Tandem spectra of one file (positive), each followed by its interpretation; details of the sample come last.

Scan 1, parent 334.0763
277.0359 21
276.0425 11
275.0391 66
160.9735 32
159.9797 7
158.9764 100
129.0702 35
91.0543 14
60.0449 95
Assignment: C18H18Cl2NO+; most likely C18H17Cl2NO as [M+H]+. No structure assigned. Eluted at 310 s.
Chance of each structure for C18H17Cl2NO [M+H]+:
- 49% CC(=O)NC1CCC(c2ccc(Cl)c(Cl)c2)c2ccccc21
- 8% CN(C=O)C1CCC(c2ccc(Cl)c(Cl)c2)c2ccccc21
- 43% something else
Peak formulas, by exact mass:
- 275.0391 C16H13Cl2+ loss of C2H5NO
- 158.9764 C7H5Cl2+ loss of C11H13NO
- 129.0702 C10H9+
- 91.0543 C7H7+
- 60.0449 C2H6NO+

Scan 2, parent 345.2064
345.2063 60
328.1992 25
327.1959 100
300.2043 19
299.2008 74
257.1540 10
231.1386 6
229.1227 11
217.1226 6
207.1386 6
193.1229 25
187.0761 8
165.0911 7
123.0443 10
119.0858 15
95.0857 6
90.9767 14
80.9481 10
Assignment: C21H28O4, [M+H]+: 11-Nor-9-carboxy-.DELTA.9-THC or an isomer (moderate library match). CCCCCc1cc(O)c2c(c1)OC(C)(C)C1CCC(C(=O)O)=CC21. Compound class: Benzopyrans. Eluted at 328 s.
Peak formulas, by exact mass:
- 345.2063 C21H29O4+ (precursor)
- 327.1959 C21H27O3+ loss of H2O
- 299.2008 C20H27O2+ loss of CH2O2
- 257.1540 C17H21O2+ loss of C4H8O2
- 231.1386 C15H19O2+ loss of C6H10O2
- 229.1227 C15H17O2+ loss of C6H12O2
- 217.1226 C14H17O2+ loss of C7H12O2
- 193.1229 C12H17O2+ loss of C9H12O2
- 187.0761 C12H11O2+ loss of C9H18O2
- 165.0911 C10H13O2+ loss of C11H16O2
- 123.0443 C7H7O2+
- 119.0858 C9H11+
- 95.0857 C7H11+

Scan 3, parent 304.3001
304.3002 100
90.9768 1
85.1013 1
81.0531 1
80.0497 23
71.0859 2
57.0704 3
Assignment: Ion formula C21H38N+; adduct and structure open. Likely class: Pyridines and derivatives. Eluted at 329 s.
Peak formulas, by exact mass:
- 304.3002 C21H38N+ (precursor)
- 85.1013 C6H13+
- 80.0497 C5H6N+
- 71.0859 C5H11+
- 57.0704 C4H9+

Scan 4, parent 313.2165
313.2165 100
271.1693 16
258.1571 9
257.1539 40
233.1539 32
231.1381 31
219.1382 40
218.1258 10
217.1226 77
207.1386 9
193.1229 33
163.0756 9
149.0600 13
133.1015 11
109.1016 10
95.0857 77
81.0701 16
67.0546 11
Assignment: Ion formula C21H29O2+; adduct and structure open. Eluted at 330 s.
Peak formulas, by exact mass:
- 313.2165 C21H29O2+ (precursor)
- 271.1693 C18H23O2+ loss of C3H6
- 257.1539 C17H21O2+ loss of C4H8
- 233.1539 C15H21O2+ loss of C6H8
- 231.1381 C15H19O2+ loss of C6H10
- 219.1382 C14H19O2+ loss of C7H10
- 217.1226 C14H17O2+ loss of C7H12
- 207.1386 C13H19O2+ loss of C8H10
- 193.1229 C12H17O2+ loss of C9H12
- 163.0756 C10H11O2+ loss of C11H18
- 149.0600 C9H9O2+ loss of C12H20
- 133.1015 C10H13+ loss of C11H16O2
- 109.1016 C8H13+
- 95.0857 C7H11+
- 81.0701 C6H9+
- 67.0546 C5H7+

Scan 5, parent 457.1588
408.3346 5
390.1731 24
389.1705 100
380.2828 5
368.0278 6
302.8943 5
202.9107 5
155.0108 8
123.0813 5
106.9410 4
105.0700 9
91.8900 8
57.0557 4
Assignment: No annotation. Eluted at 330 s.

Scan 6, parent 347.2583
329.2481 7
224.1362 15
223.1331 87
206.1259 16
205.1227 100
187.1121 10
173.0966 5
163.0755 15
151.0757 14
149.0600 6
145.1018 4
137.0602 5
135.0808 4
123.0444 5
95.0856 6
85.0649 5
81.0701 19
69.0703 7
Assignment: Ion formula C22H35O3+; adduct and structure open. Eluted at 344 s.
Peak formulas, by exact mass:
- 329.2481 C22H33O2+ loss of H2O
- 223.1331 C13H19O3+ loss of C9H16
- 205.1227 C13H17O2+ loss of C9H18O
- 187.1121 C13H15O+ loss of C9H20O2
- 173.0966 C12H13O+ loss of C10H22O2
- 163.0755 C10H11O2+ loss of C12H24O
- 151.0757 C9H11O2+ loss of C13H24O
- 149.0600 C9H9O2+ loss of C13H26O
- 145.1018 C11H13+
- 137.0602 C8H9O2+
- 135.0808 C9H11O+
- 123.0444 C7H7O2+
- 95.0856 C7H11+
- 85.0649 C5H9O+
- 81.0701 C6H9+
- 69.0703 C5H9+

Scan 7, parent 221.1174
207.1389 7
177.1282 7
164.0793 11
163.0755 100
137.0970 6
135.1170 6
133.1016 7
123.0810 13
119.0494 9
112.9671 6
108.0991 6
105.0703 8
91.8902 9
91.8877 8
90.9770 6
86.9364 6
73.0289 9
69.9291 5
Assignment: Ion formula C13H17O3+; adduct and structure open. Eluted at 357 s.
Peak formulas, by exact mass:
- 177.1282 C12H17O+ loss of CO2
- 163.0755 C10H11O2+ loss of C3H6O
- 137.0970 C9H13O+ loss of C4H4O2
- 135.1170 C10H15+ loss of C3H2O3
- 133.1016 C10H13+ loss of C3H4O3
- 123.0810 C8H11O+ loss of C5H6O2
- 119.0494 C8H7O+ loss of C5H10O2
- 105.0703 C8H9+ loss of C5H8O3
- 73.0289 C3H5O2+ loss of C10H12O

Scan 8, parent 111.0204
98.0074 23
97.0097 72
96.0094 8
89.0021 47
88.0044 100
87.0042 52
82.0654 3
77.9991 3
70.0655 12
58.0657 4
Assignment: Not annotated. Eluted at 360 s.

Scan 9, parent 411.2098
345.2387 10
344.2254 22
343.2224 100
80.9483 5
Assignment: No annotation. Eluted at 365 s.

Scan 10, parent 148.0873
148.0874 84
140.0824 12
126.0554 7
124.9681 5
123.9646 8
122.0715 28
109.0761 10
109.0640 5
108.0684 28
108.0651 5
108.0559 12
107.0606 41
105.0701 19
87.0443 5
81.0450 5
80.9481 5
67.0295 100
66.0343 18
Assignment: Unassigned. Eluted at 410 s.

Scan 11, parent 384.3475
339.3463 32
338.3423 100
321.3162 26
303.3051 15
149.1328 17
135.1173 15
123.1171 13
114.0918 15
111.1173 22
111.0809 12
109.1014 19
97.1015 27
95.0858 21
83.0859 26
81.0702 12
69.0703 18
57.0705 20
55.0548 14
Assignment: C23H46NO3+; most likely C23H45NO3 as [M+H]+. No structure assigned. Eluted at 421 s.
Peak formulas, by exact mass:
- 338.3423 C22H44NO+ loss of CH2O2
- 321.3162 C22H41O+ loss of CH5NO2
- 303.3051 C22H39+ loss of CH7NO3
- 149.1328 C11H17+
- 135.1173 C10H15+
- 123.1171 C9H15+
- 114.0918 C6H12NO+
- 111.1173 C8H15+
- 111.0809 C7H11O+
- 109.1014 C8H13+
- 97.1015 C7H13+
- 95.0858 C7H11+
- 83.0859 C6H11+
- 81.0702 C6H9+
- 69.0703 C5H9+
- 57.0705 C4H9+
- 55.0548 C4H7+

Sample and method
Sample origin: Homo sapiens
Instrument: Q Exactive
Preparation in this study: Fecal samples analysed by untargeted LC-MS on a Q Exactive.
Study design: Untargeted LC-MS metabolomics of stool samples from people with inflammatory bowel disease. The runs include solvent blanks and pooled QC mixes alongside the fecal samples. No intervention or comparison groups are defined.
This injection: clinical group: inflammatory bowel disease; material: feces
Study: IBD Stool Samples Metabolomics
